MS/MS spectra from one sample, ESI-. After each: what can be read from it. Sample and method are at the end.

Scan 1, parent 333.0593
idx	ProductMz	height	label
1	78.9593	100	O3P-
2	105.0577	5
3	152.9974	7
4	168.0687	5
5	265.2821	5
6	279.2937	6
Best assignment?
The ion is C9H18O11P-. Confidence 0.91. RT 13.5 min. Collision energy 53.
Candidates for C9H19O11P [M-H]-, with the chance of each: Glycerylphosphoinositol, O=P(O)(OCC(O)CO)OC1C(O)C(O)C(O)C(O)C1O: 17%; O=P(O)(O)OCC(CO)OC1OC(CO)C(O)C(O)C1O: 5%; 1-galactosyl-glycerol 3-phosphate, O=P(O)(O)OCC(O)COC1OC(CO)C(O)C(O)C1O: 4%; something else: 74%

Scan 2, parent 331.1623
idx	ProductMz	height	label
1	70.9699	21
2	73.0410	23	C2H5N2O-
3	74.0250	52	C2H4NO2-
4	91.9905	59
5	113.0732	29
6	115.0891	42
7	125.0735	27
8	172.1111	28
9	195.0008	22
10	331.1626	100	C13H23N4O6- (precursor)
Identity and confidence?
Ion C13H23N4O6-, likely [M-H]- of C13H24N4O6; structure open. Class: Polypeptides. Confidence 0.93. RT 11.1 min. Collision energy 53.

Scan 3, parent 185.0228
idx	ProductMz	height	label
1	78.9595	100	O3P-
2	110.9867	13
3	185.0230	5	C4H10O6P- (precursor)
Best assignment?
The ion is C4H10O6P-. Class: Organic phosphoric acids and derivatives. Confidence 1.00. RT 10.3 min. Collision energy 53.

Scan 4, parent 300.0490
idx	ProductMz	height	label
1	56.9550	6
2	76.9611	8
3	78.9595	100	O3P-
4	91.9885	10
5	91.9932	9
What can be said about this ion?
Ion C8H15NO9P-, likely [M-H]- of C8H16NO9P; structure open. Confidence 0.92. RT 12.5 min. Collision energy 53.
Candidates for C8H16NO9P [M-H]-, with the chance of each: N-Acetyl-glucosamine 1-phosphate, CC(=O)NC1C(OP(=O)(O)O)OC(CO)C(O)C1O: 34%; something else: 66%

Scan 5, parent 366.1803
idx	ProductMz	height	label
1	54.8947	27
2	74.0249	95	C2H4NO2-
3	79.0322	30	C3H8Cl-
4	115.0883	46	C5H11N2O-
5	129.1050	49
6	242.1872	46	C12H24N3O2-
7	330.2037	100	C15H28N3O5-
What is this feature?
Ion C15H29ClN3O5-, likely [M+Cl]- of C15H29N3O5; structure open. Confidence 0.93. RT 8.7 min. Collision energy 53.
Candidates for C15H29N3O5 [M+Cl]-, with the chance of each: Val-Leu-Thr, CC(C)CC(NC(=O)C(N)C(C)C)C(=O)NC(C(=O)O)C(C)O: 11%; Val-Ile-Thr, CCC(C)C(NC(=O)C(N)C(C)C)C(=O)NC(C(=O)O)C(C)O: 9%; something else: 80%

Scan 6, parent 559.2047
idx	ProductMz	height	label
1	78.9595	100	O3P-
2	152.9969	2
3	168.0445	7
4	242.0801	7	C7H17NO6P-
5	302.1015	7
Annotation?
Formula only (level 4): ion C18H37N6O10P2-; adduct uncertain. RT 13.4 min. Collision energy 53.

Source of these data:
Species: Mus musculus
Acquired on: Thermo Q Exactive Orbitrap
Treatment: vehicle (saline)
Time: 4 h after injection
Material: duodenum intestinal content
Sample: sample source: Intestinal content; treatment group: Vehicle; chromatography: HILIC; Merck SeQuant ZIC-HILIC (150 x 2.1 mm, 5 µm)
Title: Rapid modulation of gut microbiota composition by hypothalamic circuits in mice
